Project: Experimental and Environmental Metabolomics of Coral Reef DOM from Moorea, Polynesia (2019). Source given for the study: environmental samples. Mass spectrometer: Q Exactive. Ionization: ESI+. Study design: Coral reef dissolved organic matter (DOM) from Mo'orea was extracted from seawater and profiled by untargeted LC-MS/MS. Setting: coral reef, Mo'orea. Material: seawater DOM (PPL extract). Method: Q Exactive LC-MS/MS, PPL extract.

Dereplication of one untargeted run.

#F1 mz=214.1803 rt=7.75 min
79.0545, 7 (C6H7+ (C6H17NO2 lost)); 81.0701, 44 (C6H9+ (C6H15NO2 lost)); 83.0494, 3 (C5H7O+ (C7H17NO lost)); 83.0857, 4 (C6H11+ (C6H13NO2 lost)); 84.0810, 3 (C5H10N+ (C7H14O2 lost)); 91.0543, 13 (C7H7+ (C5H17NO2 lost)); 93.0700, 6 (C7H9+ (C5H15NO2 lost)); 95.0856, 17 (C7H11+ (C5H13NO2 lost)); 97.0649, 5 (C6H9O+ (C6H15NO lost)); 99.0805, 4 (C6H11O+ (C6H13NO lost)); 100.0758, 3 (C5H10NO+ (C7H14O lost)); 105.0700, 17 (C8H9+ (C4H15NO2 lost)); 107.0856, 6 (C8H11+ (C4H13NO2 lost)); 114.0915, 3 (C6H12NO+ (C6H12O lost)); 119.0857, 17 (C9H11+ (C3H13NO2 lost)); 121.1013, 12 (C9H13+ (C3H11NO2 lost)); 123.0806, 3; 123.1169, 10 (C9H15+ (C3H9NO2 lost)); 135.1169, 3 (C10H15+ (C2H9NO2 lost)); 137.1326, 3 (C10H17+ (C2H7NO2 lost)); 147.1170, 34 (C11H15+ (CH9NO2 lost)); 162.1279, 3 (C11H16N+ (CH8O2 lost)); 164.1436, 7 (C11H18N+ (CH6O2 lost)); 165.1276, 15 (C11H17O+ (CH7NO lost)); 172.0758, 3; 182.1542, 24 (C11H20NO+ (CH4O lost)); 197.1538, 15 (C12H21O2+ (NH3 lost)); 214.1803, 100 (C12H24NO2+ (precursor))
Annotation?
The ion is C12H24NO2+.

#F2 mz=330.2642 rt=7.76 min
81.0702, 11 (C6H9+); 93.0701, 11 (C7H9+); 95.0856, 18 (C7H11+); 105.0700, 13 (C8H9+); 107.0857, 13 (C8H11+); 109.0649, 13 (C7H9O+); 119.0857, 20 (C9H11+); 121.1012, 16 (C9H13+); 123.0802, 12 (C8H11O+); 133.1013, 22 (C10H13+ (C8H23NO4 lost)); 135.1170, 11 (C10H15+ (C8H21NO4 lost)); 143.0859, 14 (C11H11+ (C7H25NO4 lost)); 147.1169, 20 (C11H15+ (C7H21NO4 lost)); 153.0911, 11 (C9H13O2+ (C9H23NO2 lost)); 157.1014, 31 (C12H13+ (C6H23NO4 lost)); 159.1171, 74 (C12H15+ (C6H21NO4 lost)); 161.0963, 17 (C11H13O+ (C7H23NO3 lost)); 161.1324, 14 (C12H17+ (C6H19NO4 lost)); 173.1326, 57 (C13H17+ (C5H19NO4 lost)); 175.1120, 12 (C12H15O+ (C6H21NO3 lost)); 177.1275, 12 (C12H17O+ (C6H19NO3 lost)); 187.1483, 17; 199.1483, 51 (C15H19+ (C3H17NO4 lost)); 205.1592, 11; 217.1591, 83 (C15H21O+ (C3H15NO3 lost)); 235.1696, 100 (C15H23O2+ (C3H13NO2 lost)); 253.1802, 30 (C15H25O3+ (C3H11NO lost)); 285.1528, 12
Best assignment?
C18H36NO4+; most likely C18H32O4 as [M+NH4]+. No structure assigned.

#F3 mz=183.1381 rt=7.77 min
79.0545, 14 (C6H7+ (C5H12O2 lost)); 81.0701, 100 (C6H9+ (C5H10O2 lost)); 83.0494, 4; 83.0858, 5 (C6H11+ (C5H8O2 lost)); 85.0650, 26 (C5H9O+ (C6H10O lost)); 91.0543, 15 (C7H7+ (C4H12O2 lost)); 93.0700, 17 (C7H9+ (C4H10O2 lost)); 95.0493, 3; 95.0856, 88 (C7H11+ (C4H8O2 lost)); 97.0649, 14 (C6H9O+ (C5H10O lost)); 99.0441, 5 (C5H7O2+ (C6H12 lost)); 99.0805, 6 (C6H11O+ (C5H8O lost)); 105.0700, 20 (C8H9+ (C3H10O2 lost)); 107.0856, 11 (C8H11+ (C3H8O2 lost)); 109.0649, 5 (C7H9O+ (C4H10O lost)); 109.1014, 5 (C8H13+ (C3H6O2 lost)); 113.9638, 5; 119.0857, 19 (C9H11+ (C2H8O2 lost)); 121.1012, 13 (C9H13+ (C2H6O2 lost)); 123.0805, 9 (C8H11O+ (C3H8O lost)); 123.1169, 13 (C9H15+ (C2H4O2 lost)); 125.0600, 4 (C7H9O2+ (C4H10 lost)); 125.0963, 3; 137.0961, 5 (C9H13O+ (C2H6O lost)); 147.1170, 30 (C11H15+ (2 H2O lost)); 165.0910, 5; 165.1276, 23 (C11H17O+ (H2O lost)); 183.1382, 15 (C11H19O2+ (precursor))
Which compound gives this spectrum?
The ion is C11H19O2+.

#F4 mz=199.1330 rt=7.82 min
81.0702, 8 (C6H9+ (C5H10O3 lost)); 83.0857, 6 (C6H11+ (C5H8O3 lost)); 85.0650, 3 (C5H9O+ (C6H10O2 lost)); 91.0544, 4 (C7H7+ (C4H12O3 lost)); 93.0701, 7 (C7H9+ (C4H10O3 lost)); 95.0492, 5 (C6H7O+ (C5H12O2 lost)); 95.0855, 6 (C7H11+ (C4H8O3 lost)); 97.0651, 3 (C6H9O+ (C5H10O2 lost)); 99.0442, 3 (C5H7O2+ (C6H12O lost)); 105.0703, 3 (C8H9+ (C3H10O3 lost)); 107.0856, 11 (C8H11+ (C3H8O3 lost)); 109.0649, 4 (C7H9O+ (C4H10O2 lost)); 109.1013, 31 (C8H13+ (C3H6O3 lost)); 111.0806, 4 (C7H11O+ (C4H8O2 lost)); 119.0857, 6 (C9H11+ (C2H8O3 lost)); 121.1013, 9 (C9H13+ (C2H6O3 lost)); 123.0806, 3 (C8H11O+ (C3H8O2 lost)); 125.0964, 4 (C8H13O+ (C3H6O2 lost)); 135.0806, 3 (C9H11O+ (C2H8O2 lost)); 137.0964, 3 (C9H13O+ (C2H6O2 lost)); 143.0861, 8; 143.1181, 23; 145.1010, 3 (C11H13+ (3 H2O lost)); 157.1014, 10; 167.1070, 3 (C10H15O2+ (CH4O lost)); 171.1170, 4; 182.1542, 15; 199.1330, 100 (C11H19O3+ (precursor))
Identity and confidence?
C11H19O3+; most likely C11H18O3 as [M+H]+. No structure assigned.

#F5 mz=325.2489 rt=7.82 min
81.0701, 4 (C6H9+); 85.0650, 3; 91.0540, 3; 93.0701, 6 (C7H9+); 95.0857, 5 (C7H11+); 97.0650, 4; 105.0700, 3; 107.0857, 4; 109.0649, 6 (C7H9O+); 109.1013, 14 (C8H13+); 111.0805, 3; 119.0858, 6 (C9H11+); 121.1015, 3; 123.0805, 4 (C8H11O+); 125.0964, 2; 127.0756, 3; 133.1014, 2; 135.0805, 3; 137.0962, 6 (C9H13O+ (C9H20N2O2 lost)); 145.1013, 3; 154.1229, 100 (C9H16NO+ (C9H17NO2 lost)); 163.1114, 2; 165.0914, 4; 169.0473, 10; 171.1494, 70 (C9H19N2O+ (C9H14O2 lost)); 179.1066, 3; 289.1808, 2; 325.2505, 7 (C18H33N2O3+ (precursor))
Which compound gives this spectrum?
C18H33N2O3+; most likely C18H32N2O3 as [M+H]+. No structure assigned.
